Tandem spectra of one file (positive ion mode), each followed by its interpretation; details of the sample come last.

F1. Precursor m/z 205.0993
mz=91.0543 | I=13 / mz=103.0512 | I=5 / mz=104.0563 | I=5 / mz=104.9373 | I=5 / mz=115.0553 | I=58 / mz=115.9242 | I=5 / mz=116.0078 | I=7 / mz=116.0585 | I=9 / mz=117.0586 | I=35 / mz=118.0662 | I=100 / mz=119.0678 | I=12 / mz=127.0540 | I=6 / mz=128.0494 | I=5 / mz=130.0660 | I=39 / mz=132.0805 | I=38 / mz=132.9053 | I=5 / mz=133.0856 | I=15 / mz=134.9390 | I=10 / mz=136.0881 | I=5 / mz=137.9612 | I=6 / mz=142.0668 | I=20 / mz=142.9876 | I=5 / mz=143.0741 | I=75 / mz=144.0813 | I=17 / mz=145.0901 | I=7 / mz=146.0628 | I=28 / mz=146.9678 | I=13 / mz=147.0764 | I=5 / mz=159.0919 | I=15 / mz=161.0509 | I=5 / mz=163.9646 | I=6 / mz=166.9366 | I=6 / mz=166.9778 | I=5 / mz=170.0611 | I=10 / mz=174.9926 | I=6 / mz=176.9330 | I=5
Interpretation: Likely formula C11H12N2O2 ([M+H]+, ion C11H13N2O2+). Estimated probability 0.96. Elutes at 1.3 min.
Chance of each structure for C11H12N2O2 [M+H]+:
Tryptophan, NC(Cc1c[nH]c2ccccc12)C(=O)O, p=30%
other, p=70%

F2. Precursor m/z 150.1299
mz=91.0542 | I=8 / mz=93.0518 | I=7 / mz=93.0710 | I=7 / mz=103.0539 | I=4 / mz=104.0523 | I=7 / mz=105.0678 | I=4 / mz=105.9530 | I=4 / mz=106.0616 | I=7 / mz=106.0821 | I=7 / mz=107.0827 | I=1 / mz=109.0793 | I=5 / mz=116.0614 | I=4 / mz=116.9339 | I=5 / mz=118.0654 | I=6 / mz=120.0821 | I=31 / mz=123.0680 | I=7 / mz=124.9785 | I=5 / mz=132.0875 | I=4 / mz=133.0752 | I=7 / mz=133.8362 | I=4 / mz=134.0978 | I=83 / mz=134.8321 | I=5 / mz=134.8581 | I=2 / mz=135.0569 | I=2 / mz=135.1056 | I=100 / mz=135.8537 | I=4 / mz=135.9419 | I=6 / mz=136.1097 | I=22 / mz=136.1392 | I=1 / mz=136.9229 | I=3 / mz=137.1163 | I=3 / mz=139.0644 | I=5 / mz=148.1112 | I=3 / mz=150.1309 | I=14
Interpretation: Ion formula C10H16N+; adduct and structure open. Likely class: Pyridines and derivatives. Estimated probability 1.00. Elutes at 4.4 min.

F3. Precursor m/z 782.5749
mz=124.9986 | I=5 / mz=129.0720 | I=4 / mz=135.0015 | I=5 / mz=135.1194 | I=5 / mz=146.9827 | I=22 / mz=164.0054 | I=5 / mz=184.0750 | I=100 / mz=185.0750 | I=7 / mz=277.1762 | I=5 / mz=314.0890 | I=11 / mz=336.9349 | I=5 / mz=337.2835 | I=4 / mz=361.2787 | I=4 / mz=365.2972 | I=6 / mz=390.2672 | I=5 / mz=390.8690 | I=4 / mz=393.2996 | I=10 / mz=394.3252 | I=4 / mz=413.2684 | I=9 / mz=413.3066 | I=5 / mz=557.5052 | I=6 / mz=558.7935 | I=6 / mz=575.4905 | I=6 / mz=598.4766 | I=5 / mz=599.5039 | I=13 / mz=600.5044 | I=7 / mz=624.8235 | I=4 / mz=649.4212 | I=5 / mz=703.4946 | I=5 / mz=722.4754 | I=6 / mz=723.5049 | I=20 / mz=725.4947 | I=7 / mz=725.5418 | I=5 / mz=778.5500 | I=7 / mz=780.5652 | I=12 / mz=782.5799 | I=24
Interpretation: Likely formula C44H80NO8P ([M+H]+, ion C44H81NO8P+). Likely class: Glycerophospholipids. Estimated probability 0.94. Elutes at 9.0 min.

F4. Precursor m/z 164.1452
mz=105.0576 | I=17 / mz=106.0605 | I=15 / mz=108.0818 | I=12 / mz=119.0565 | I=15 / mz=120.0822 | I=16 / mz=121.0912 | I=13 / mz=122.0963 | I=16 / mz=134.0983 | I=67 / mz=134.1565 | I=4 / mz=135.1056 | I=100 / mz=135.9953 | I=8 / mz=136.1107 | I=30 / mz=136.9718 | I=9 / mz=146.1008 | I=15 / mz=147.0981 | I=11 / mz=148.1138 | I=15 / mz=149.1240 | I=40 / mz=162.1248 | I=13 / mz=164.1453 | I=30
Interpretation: Likely formula C11H17N ([M+H]+, ion C11H18N+). Likely class: Pyridines and derivatives. Estimated probability 0.96. Elutes at 9.3 min.

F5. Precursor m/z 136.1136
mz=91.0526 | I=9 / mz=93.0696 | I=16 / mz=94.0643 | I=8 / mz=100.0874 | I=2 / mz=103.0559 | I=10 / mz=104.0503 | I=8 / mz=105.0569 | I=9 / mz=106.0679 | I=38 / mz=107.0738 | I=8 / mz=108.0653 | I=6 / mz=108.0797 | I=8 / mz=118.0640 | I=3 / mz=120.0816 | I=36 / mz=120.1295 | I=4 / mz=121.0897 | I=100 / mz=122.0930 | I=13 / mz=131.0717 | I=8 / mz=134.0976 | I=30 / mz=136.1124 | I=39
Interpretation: Ion formula C9H14N+; adduct and structure open. Likely class: Pyridines and derivatives. Estimated probability 1.00. Elutes at 9.8 min.

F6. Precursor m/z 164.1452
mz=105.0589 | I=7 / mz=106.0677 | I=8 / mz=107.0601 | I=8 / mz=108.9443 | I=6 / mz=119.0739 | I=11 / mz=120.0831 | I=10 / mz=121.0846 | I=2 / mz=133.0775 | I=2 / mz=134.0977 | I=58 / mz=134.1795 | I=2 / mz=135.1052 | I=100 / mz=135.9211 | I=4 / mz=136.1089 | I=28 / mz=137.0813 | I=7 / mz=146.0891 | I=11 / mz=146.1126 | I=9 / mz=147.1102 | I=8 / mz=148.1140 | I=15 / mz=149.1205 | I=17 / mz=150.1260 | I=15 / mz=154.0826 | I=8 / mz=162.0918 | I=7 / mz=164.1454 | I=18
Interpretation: Likely formula C11H17N ([M+H]+, ion C11H18N+). Estimated probability 0.94. Elutes at 9.9 min.

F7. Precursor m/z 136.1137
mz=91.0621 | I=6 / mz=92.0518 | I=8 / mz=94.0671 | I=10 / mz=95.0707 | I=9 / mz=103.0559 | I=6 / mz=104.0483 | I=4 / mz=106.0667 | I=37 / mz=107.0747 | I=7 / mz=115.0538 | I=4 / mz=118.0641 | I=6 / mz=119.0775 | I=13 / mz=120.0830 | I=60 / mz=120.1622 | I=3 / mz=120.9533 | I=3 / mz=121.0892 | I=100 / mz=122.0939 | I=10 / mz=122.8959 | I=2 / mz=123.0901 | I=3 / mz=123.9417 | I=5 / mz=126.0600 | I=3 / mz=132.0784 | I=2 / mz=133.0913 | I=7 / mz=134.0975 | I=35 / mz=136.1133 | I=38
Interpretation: Ion formula C9H14N+; adduct and structure open. Likely class: Pyridines and derivatives. Estimated probability 1.00. Elutes at 10.3 min.

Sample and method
Organism: Homo sapiens
MS platform: maXis
Study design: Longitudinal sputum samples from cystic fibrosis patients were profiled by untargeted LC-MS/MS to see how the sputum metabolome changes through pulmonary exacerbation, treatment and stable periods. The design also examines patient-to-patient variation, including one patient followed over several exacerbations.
Extract: ethyl acetate then methanol
Method: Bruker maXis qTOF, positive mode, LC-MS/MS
Material: sputum
Clinical group: cystic fibrosis
Dataset: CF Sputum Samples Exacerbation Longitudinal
